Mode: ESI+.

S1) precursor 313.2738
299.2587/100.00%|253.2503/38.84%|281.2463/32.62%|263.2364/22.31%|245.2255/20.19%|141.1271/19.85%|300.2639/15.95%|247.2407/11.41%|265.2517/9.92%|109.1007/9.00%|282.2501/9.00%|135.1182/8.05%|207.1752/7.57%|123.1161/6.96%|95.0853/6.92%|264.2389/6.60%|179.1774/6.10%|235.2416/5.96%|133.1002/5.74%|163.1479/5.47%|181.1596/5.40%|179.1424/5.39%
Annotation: C19H37O3+; most likely C19H36O3 as [M+H]+. No structure assigned. Class: Fatty Acyls. (p = 0.92). Retention time: 588 s.
Chance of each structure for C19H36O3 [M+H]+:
Methyl 10-oxooctadecanoate, CCCCCCCCC(=O)CCCCCCCCC(=O)OC, p=44%
other, p=56%
Fragment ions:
m/z 299.2587 C18H35O3+ (CH2 lost)
m/z 281.2463 C18H33O2+ (CH4O lost)
m/z 265.2517 C18H33O+ (CH4O2 lost)
m/z 263.2364 C18H31O+ (CH6O2 lost)
m/z 247.2407 C18H31+ (CH6O3 lost)
m/z 245.2255 C18H29+ (CH8O3 lost)
m/z 235.2416 C17H31+ (C2H6O3 lost)
m/z 163.1479 C12H19+
m/z 141.1271 C9H17O+
m/z 133.1002 C10H13+
m/z 123.1161 C9H15+
m/z 109.1007 C8H13+
m/z 95.0853 C7H11+

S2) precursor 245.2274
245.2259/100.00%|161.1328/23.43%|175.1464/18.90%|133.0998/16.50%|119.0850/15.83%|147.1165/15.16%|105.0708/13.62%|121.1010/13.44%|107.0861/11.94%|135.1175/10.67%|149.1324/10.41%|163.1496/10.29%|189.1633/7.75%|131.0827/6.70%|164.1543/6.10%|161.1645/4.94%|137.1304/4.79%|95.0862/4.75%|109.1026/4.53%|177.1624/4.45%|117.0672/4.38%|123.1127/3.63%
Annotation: Ion formula C18H29+; adduct and structure open. May be an in-source fragment. (p = 1.00). Retention time: 539 s.
Fragment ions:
m/z 245.2259 C18H29+ (precursor)
m/z 189.1633 C14H21+ (C4H8 lost)
m/z 161.1328 C12H17+ (C6H12 lost)
m/z 149.1324 C11H17+ (C7H12 lost)
m/z 147.1165 C11H15+ (C7H14 lost)
m/z 135.1175 C10H15+
m/z 121.1010 C9H13+
m/z 119.0850 C9H11+
m/z 107.0861 C8H11+
m/z 95.0862 C7H11+

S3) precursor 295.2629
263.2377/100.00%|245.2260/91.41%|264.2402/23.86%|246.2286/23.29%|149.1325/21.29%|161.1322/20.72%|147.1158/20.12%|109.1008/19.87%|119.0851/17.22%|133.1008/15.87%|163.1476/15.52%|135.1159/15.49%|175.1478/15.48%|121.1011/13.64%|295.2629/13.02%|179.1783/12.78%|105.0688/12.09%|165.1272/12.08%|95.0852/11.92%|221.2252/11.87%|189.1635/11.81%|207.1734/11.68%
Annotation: Ion formula C19H35O2+; adduct and structure open. Class: Fatty Acyls. (p = 1.00). Retention time: 536 s.
Fragment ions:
m/z 295.2629 C19H35O2+ (precursor)
m/z 263.2377 C18H31O+ (CH4O lost)
m/z 245.2260 C18H29+ (CH6O2 lost)
m/z 221.2252 C16H29+ (C3H6O2 lost)
m/z 207.1734 C14H23O+ (C5H12O lost)
m/z 179.1783 C13H23+
m/z 165.1272 C11H17O+
m/z 163.1476 C12H19+
m/z 161.1322 C12H17+
m/z 149.1325 C11H17+
m/z 147.1158 C11H15+
m/z 135.1159 C10H15+
m/z 133.1008 C10H13+
m/z 121.1011 C9H13+
m/z 119.0851 C9H11+
m/z 109.1008 C8H13+
m/z 105.0688 C8H9+
m/z 95.0852 C7H11+

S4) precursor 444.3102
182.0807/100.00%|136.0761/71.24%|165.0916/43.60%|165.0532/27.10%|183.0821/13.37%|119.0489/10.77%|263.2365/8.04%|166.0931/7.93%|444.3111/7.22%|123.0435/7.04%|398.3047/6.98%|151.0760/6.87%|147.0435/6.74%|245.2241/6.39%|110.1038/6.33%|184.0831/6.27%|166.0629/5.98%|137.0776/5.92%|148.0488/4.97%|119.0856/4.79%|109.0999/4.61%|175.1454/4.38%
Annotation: Tentative: FA 18:2 amide of tyrosine (C27H41NO4, [M+H]+). Class: N-acyl amide. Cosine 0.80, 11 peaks. Retention time: 501 s.
Fragment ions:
m/z 444.3111 C27H42NO4+ (precursor)
m/z 263.2365 C18H31O+
m/z 182.0807 C9H12NO3+
m/z 147.0435 C9H7O2+
m/z 136.0761 C8H10NO+
m/z 123.0435 C7H7O2+
m/z 119.0856 C9H11+
m/z 119.0489 C8H7O+

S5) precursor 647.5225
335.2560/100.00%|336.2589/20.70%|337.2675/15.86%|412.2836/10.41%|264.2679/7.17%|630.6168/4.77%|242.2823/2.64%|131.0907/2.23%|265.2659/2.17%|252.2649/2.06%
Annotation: C38H72NaO6+; most likely C19H36O3 as [2M+Na]+. No structure assigned. Class: Fatty Acyls. Another ion of the same compound would help confirm this. (p = 0.90). Retention time: 591 s.

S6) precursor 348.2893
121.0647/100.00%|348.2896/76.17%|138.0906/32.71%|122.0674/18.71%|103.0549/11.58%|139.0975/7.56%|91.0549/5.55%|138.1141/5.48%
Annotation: Ion formula C22H38NO2+; adduct and structure open. Class: Phenols. (p = 0.99). Retention time: 514 s.
Fragment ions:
m/z 348.2896 C22H38NO2+ (precursor)
m/z 138.0906 C8H12NO+
m/z 121.0647 C8H9O+
m/z 103.0549 C8H7+
m/z 91.0549 C7H7+

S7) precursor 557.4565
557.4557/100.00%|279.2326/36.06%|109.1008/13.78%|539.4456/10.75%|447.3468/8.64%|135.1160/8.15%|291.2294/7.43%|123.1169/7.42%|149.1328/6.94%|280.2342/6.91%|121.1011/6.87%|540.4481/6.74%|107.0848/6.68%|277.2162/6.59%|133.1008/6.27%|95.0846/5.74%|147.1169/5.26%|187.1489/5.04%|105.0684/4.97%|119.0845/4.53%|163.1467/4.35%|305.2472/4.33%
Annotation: Best ion formula, uncertain: C36H61O4+. (p = 0.84). Retention time: 536 s.
Fragment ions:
m/z 557.4557 C36H61O4+ (precursor)
m/z 539.4456 C36H59O3+ (H2O lost)
m/z 447.3468 C28H47O4+
m/z 305.2472 C20H33O2+
m/z 279.2326 C18H31O2+
m/z 277.2162 C18H29O2+
m/z 149.1328 C11H17+
m/z 147.1169 C11H15+
m/z 135.1160 C10H15+
m/z 133.1008 C10H13+
m/z 123.1169 C9H15+
m/z 121.1011 C9H13+
m/z 119.0845 C9H11+
m/z 109.1008 C8H13+
m/z 107.0848 C8H11+
m/z 95.0846 C7H11+

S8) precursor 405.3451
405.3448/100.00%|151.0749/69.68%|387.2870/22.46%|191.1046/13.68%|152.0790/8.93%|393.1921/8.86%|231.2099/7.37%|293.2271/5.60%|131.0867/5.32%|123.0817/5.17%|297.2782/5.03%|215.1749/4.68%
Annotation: C23H46N2NaO2+; most likely C23H46N2O2 as [M+Na]+. No structure assigned. Another ion of the same compound would help confirm this. (p = 0.92). Retention time: 527 s.
Fragment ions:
m/z 405.3448 C23H46N2NaO2+ (precursor)
m/z 297.2782 C19H37O2+
m/z 215.1749 C11H23N2O2+
m/z 191.1046 C10H16NaO2+
m/z 151.0749 C9H11O2+

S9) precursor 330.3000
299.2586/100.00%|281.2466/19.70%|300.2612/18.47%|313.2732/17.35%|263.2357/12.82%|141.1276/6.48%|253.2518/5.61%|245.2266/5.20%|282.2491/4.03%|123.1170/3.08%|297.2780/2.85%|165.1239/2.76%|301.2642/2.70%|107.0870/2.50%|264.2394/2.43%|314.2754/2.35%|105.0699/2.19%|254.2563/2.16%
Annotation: C19H40NO3+; most likely C19H36O3 as [M+NH4]+. No structure assigned. Class: Fatty Acyls. (p = 0.96). Retention time: 589 s.
Chance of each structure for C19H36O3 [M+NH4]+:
Methyl 10-oxooctadecanoate, CCCCCCCCC(=O)CCCCCCCCC(=O)OC, p=26%
Methyl 12-oxooctadecanoate, CCCCCCC(=O)CCCCCCCCCCC(=O)OC, p=5%
Methyl 9-oxooctadecanoate, CCCCCCCCCC(=O)CCCCCCCC(=O)OC, p=3%
other, p=66%
Fragment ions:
m/z 313.2732 C19H37O3+ (NH3 lost)
m/z 299.2586 C18H35O3+ (CH5N lost)
m/z 281.2466 C18H33O2+ (CH7NO lost)
m/z 263.2357 C18H31O+ (CH9NO2 lost)
m/z 253.2518 C17H33O+ (C2H7NO2 lost)
m/z 245.2266 C18H29+ (CH11NO3 lost)
m/z 141.1276 C9H17O+

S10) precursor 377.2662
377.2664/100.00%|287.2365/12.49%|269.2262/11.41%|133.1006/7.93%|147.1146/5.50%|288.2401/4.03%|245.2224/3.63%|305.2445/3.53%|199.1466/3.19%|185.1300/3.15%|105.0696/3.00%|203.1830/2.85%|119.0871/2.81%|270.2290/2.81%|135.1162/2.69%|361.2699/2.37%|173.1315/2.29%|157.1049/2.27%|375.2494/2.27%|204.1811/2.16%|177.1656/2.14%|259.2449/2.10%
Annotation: [M+Na]+ of MG 18:2, C21H38O4. Another ion of the same compound would help confirm this. (p = 0.91). Retention time: 517 s.
Fragment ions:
m/z 377.2664 C21H38NaO4+ (precursor)
m/z 305.2445 C18H34NaO2+ (C3H4O2 lost)
m/z 287.2365 C20H31O+ (CH7NaO3 lost)
m/z 269.2262 C20H29+
m/z 173.1315 C13H17+
m/z 135.1162 C10H15+
m/z 133.1006 C10H13+
m/z 105.0696 C8H9+

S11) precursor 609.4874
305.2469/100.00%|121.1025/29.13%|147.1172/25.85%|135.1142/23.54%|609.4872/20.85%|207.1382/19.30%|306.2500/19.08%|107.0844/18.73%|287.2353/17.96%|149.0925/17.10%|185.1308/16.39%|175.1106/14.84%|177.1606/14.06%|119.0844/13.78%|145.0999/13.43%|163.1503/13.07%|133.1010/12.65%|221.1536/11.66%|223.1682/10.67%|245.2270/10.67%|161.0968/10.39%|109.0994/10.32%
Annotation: Ion formula C40H65O4+; adduct and structure open. (p = 0.95). Retention time: 564 s.
Fragment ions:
m/z 305.2469 C20H33O2+
m/z 287.2353 C20H31O+
m/z 245.2270 C18H29+
m/z 223.1682 C14H23O2+
m/z 221.1536 C14H21O2+
m/z 207.1382 C13H19O2+
m/z 175.1106 C12H15O+
m/z 161.0968 C11H13O+
m/z 147.1172 C11H15+
m/z 133.1010 C10H13+
m/z 119.0844 C9H11+
m/z 107.0844 C8H11+

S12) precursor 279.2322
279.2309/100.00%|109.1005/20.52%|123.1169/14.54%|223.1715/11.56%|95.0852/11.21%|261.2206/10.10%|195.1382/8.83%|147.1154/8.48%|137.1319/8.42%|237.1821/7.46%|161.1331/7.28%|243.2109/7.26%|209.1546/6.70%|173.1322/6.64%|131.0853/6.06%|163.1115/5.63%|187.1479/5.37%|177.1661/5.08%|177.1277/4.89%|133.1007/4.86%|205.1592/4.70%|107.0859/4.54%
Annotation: Ion formula C18H31O2+; adduct and structure open. (p = 1.00). Retention time: 531 s.
Fragment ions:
m/z 279.2309 C18H31O2+ (precursor)
m/z 261.2206 C18H29O+ (H2O lost)
m/z 243.2109 C18H27+ (2 H2O lost)
m/z 205.1592 C14H21O+ (C4H10O lost)
m/z 195.1382 C12H19O2+ (C6H12 lost)
m/z 177.1277 C12H17O+
m/z 163.1115 C11H15O+
m/z 161.1331 C12H17+
m/z 137.1319 C10H17+
m/z 133.1007 C10H13+
m/z 131.0853 C10H11+
m/z 123.1169 C9H15+
m/z 109.1005 C8H13+
m/z 107.0859 C8H11+
m/z 95.0852 C7H11+

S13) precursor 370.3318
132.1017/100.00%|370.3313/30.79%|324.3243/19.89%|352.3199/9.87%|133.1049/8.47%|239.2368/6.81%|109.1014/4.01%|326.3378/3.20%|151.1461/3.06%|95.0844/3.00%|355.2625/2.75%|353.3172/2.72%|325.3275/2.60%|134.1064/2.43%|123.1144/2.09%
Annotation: Tentative: Leu-C16:0 (C22H43NO3, [M+H]+), C(CCCCCCCCC)CCCCCC(=O)NC(CC(C)C)C(=O)O, or a close isomer. Chain, branch and double-bond positions are not determined. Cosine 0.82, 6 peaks. Retention time: 592 s.
Fragment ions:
m/z 370.3313 C22H44NO3+ (precursor)
m/z 352.3199 C22H42NO2+ (H2O lost)
m/z 324.3243 C21H42NO+ (CH2O2 lost)
m/z 132.1017 C6H14NO2+

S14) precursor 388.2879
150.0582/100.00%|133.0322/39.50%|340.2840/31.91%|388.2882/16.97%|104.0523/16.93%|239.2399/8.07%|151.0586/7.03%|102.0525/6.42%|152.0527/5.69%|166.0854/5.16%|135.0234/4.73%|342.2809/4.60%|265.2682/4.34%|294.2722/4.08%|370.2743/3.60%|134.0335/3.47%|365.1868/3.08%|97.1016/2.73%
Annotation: Tentative: Met-C16:0 (C21H41NO3S, [M+H]+), CCCCCCCCCCCCCCCC(=O)NC(CCSC)C(=O)O, or a close isomer. Chain, branch and double-bond positions are not determined. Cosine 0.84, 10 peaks. Retention time: 565 s.
Fragment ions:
m/z 388.2882 C21H42NO3S+ (precursor)
m/z 340.2840 C20H38NO3+ (CH4S lost)
m/z 152.0527 C8H10NS+
m/z 150.0582 C5H12NO2S+
m/z 133.0322 C5H9O2S+
m/z 104.0523 C4H10NS+
m/z 97.1016 C7H13+

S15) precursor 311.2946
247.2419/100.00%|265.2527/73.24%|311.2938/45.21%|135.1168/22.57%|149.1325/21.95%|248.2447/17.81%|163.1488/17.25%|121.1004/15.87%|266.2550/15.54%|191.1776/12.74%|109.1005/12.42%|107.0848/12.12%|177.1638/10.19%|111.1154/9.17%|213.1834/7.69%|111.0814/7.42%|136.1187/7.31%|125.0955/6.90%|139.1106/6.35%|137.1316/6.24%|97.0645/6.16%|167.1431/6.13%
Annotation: C20H39O2+; most likely C20H38O2 as [M+H]+. No structure assigned. Class: Fatty Acyls. (p = 0.95). Retention time: 599 s.
Fragment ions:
m/z 311.2938 C20H39O2+ (precursor)
m/z 265.2527 C18H33O+ (C2H6O lost)
m/z 247.2419 C18H31+ (C2H8O2 lost)
m/z 213.1834 C13H25O2+ (C7H14 lost)
m/z 167.1431 C11H19O+
m/z 163.1488 C12H19+
m/z 149.1325 C11H17+
m/z 139.1106 C9H15O+
m/z 137.1316 C10H17+
m/z 135.1168 C10H15+
m/z 125.0955 C8H13O+
m/z 121.1004 C9H13+
m/z 109.1005 C8H13+
m/z 107.0848 C8H11+
m/z 97.0645 C6H9O+

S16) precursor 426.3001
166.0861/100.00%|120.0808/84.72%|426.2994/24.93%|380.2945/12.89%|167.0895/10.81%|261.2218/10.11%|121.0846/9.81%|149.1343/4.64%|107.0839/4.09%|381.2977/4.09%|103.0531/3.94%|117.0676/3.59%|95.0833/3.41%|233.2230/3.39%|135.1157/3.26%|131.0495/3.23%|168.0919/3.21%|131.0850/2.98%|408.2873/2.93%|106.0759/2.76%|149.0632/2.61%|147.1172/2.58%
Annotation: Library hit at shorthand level: FA 18:3 amide of phenylalanine | C27H39NO3 | [M+H]+. (N-acyl amide). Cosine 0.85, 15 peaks. Retention time: 538 s.
Fragment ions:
m/z 426.2994 C27H40NO3+ (precursor)
m/z 380.2945 C26H38NO+ (CH2O2 lost)
m/z 261.2218 C18H29O+
m/z 166.0861 C9H12NO2+
m/z 147.1172 C11H15+
m/z 135.1157 C10H15+
m/z 131.0850 C10H11+
m/z 131.0495 C9H7O+
m/z 120.0808 C8H10N+
m/z 103.0531 C8H7+

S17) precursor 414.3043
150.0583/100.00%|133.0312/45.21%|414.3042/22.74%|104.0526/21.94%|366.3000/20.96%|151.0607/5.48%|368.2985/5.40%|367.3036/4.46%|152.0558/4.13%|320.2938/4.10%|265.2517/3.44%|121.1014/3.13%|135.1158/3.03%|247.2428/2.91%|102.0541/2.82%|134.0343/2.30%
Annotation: Lipid FA 18:1 amide of methionine (C23H43NO3S, [M+H]+), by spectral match. The chain is known only by its carbons and double bonds. Class: N-acyl amide. Retention time: 579 s.
Fragment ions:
m/z 414.3042 C23H44NO3S+ (precursor)
m/z 366.3000 C22H40NO3+ (CH4S lost)
m/z 320.2938 C21H38NO+ (C2H6O2S lost)
m/z 265.2517 C18H33O+
m/z 247.2428 C18H31+
m/z 150.0583 C5H12NO2S+
m/z 135.1158 C10H15+
m/z 133.0312 C5H9O2S+
m/z 121.1014 C9H13+
m/z 104.0526 C4H10NS+
m/z 102.0541 C4H8NO2+

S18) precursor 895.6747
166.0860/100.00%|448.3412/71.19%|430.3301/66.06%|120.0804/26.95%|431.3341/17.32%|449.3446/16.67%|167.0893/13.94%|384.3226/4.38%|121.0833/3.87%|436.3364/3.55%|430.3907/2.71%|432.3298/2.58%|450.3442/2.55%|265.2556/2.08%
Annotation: Ion formula C54H91N2O8+; adduct and structure open. Class: Carboxylic acids and derivatives. (p = 0.96). Retention time: 497 s.
Fragment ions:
m/z 448.3412 C27H46NO4+
m/z 430.3301 C27H44NO3+
m/z 166.0860 C9H12NO2+
m/z 120.0804 C8H10N+

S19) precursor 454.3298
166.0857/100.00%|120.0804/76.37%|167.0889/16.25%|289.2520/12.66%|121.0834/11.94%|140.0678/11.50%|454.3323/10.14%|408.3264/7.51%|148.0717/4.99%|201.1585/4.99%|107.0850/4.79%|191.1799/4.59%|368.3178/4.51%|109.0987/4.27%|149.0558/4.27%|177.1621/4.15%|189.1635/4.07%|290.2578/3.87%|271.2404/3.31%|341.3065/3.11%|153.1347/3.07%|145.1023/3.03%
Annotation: C29H44NO3+; most likely C29H43NO3 as [M+H]+. No structure assigned. Class: Carboxylic acids and derivatives. (p = 0.94). Retention time: 583 s.
Fragment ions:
m/z 454.3323 C29H44NO3+ (precursor)
m/z 408.3264 C28H42NO+ (CH2O2 lost)
m/z 289.2520 C20H33O+
m/z 191.1799 C14H23+
m/z 189.1635 C14H21+
m/z 166.0857 C9H12NO2+
m/z 120.0804 C8H10N+
m/z 107.0850 C8H11+

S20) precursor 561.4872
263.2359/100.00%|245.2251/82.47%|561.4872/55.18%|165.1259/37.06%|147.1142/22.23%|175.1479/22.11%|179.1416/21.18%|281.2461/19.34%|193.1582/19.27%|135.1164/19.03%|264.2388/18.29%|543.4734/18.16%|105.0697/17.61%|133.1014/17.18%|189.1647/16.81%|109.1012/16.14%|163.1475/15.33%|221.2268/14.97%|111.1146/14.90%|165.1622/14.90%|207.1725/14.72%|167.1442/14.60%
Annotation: Ion formula C36H65O4+; adduct and structure open. Class: Fatty Acyls. (p = 1.00). Retention time: 570 s.
Fragment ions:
m/z 561.4872 C36H65O4+ (precursor)
m/z 543.4734 C36H63O3+ (H2O lost)
m/z 281.2461 C18H33O2+
m/z 263.2359 C18H31O+
m/z 245.2251 C18H29+
m/z 221.2268 C16H29+
m/z 193.1582 C13H21O+
m/z 175.1479 C13H19+
m/z 163.1475 C12H19+
m/z 135.1164 C10H15+
m/z 133.1014 C10H13+
m/z 109.1012 C8H13+
m/z 105.0697 C8H9+

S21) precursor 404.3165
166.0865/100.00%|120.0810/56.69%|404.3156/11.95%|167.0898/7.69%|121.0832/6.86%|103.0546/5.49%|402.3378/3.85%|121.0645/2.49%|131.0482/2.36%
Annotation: Ion formula C25H42NO3+; adduct and structure open. Class: Carboxylic acids and derivatives. (p = 1.00). Retention time: 590 s.
Fragment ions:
m/z 404.3156 C25H42NO3+ (precursor)
m/z 166.0865 C9H12NO2+
m/z 120.0810 C8H10N+
m/z 103.0546 C8H7+

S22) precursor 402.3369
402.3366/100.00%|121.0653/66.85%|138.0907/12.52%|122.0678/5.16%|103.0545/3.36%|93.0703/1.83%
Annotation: Ion formula C26H44NO2+; adduct and structure open. Class: Phenols. (p = 1.00). Retention time: 584 s.
Fragment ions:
m/z 402.3366 C26H44NO2+ (precursor)
m/z 138.0907 C8H12NO+
m/z 121.0653 C8H9O+
m/z 103.0545 C8H7+

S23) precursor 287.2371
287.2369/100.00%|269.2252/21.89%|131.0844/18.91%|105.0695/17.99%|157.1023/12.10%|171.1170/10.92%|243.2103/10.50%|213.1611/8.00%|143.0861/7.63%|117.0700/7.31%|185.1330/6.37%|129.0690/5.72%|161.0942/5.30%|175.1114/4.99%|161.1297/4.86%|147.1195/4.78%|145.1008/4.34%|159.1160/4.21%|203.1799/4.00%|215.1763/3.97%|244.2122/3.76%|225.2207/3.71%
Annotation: Ion formula C20H31O+; adduct and structure open. (p = 1.00). Retention time: 562 s.
Fragment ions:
m/z 287.2369 C20H31O+ (precursor)
m/z 269.2252 C20H29+ (H2O lost)
m/z 243.2103 C18H27+ (C2H4O lost)
m/z 203.1799 C15H23+ (C5H8O lost)
m/z 185.1330 C14H17+
m/z 175.1114 C12H15O+
m/z 171.1170 C13H15+
m/z 159.1160 C12H15+
m/z 145.1008 C11H13+
m/z 143.0861 C11H11+
m/z 131.0844 C10H11+
m/z 129.0690 C10H9+
m/z 117.0700 C9H9+
m/z 105.0695 C8H9+

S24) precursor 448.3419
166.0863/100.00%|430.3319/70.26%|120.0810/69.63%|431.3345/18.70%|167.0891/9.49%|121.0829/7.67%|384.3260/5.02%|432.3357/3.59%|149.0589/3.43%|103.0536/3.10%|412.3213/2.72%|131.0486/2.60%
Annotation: Ion formula C27H46NO4+; adduct and structure open. Class: Carboxylic acids and derivatives. (p = 1.00). Retention time: 497 s.
Fragment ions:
m/z 430.3319 C27H44NO3+ (H2O lost)
m/z 384.3260 C26H42NO+ (CH2O2 + H2O lost)
m/z 166.0863 C9H12NO2+
m/z 120.0810 C8H10N+

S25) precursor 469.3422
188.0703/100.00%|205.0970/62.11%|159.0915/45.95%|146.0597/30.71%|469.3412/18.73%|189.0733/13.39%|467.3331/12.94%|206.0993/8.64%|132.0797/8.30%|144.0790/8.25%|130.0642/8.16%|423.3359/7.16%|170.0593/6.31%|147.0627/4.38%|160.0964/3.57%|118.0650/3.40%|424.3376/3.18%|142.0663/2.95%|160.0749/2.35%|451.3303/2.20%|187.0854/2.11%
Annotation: C29H45N2O3+; most likely C29H44N2O3 as [M+H]+. No structure assigned. Class: Carboxylic acids and derivatives. (p = 0.97). Retention time: 583 s.
Fragment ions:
m/z 469.3412 C29H45N2O3+ (precursor)
m/z 423.3359 C28H43N2O+ (CH2O2 lost)
m/z 205.0970 C11H13N2O2+
m/z 188.0703 C11H10NO2+
m/z 170.0593 C11H8NO+
m/z 159.0915 C10H11N2+
m/z 146.0597 C9H8NO+
m/z 132.0797 C9H10N+
m/z 130.0642 C9H8N+

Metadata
Source: Homo sapiens
Instrument: maXis
Study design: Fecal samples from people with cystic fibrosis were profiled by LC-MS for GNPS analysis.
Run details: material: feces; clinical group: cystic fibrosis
Title: CF Fecal study
Accession: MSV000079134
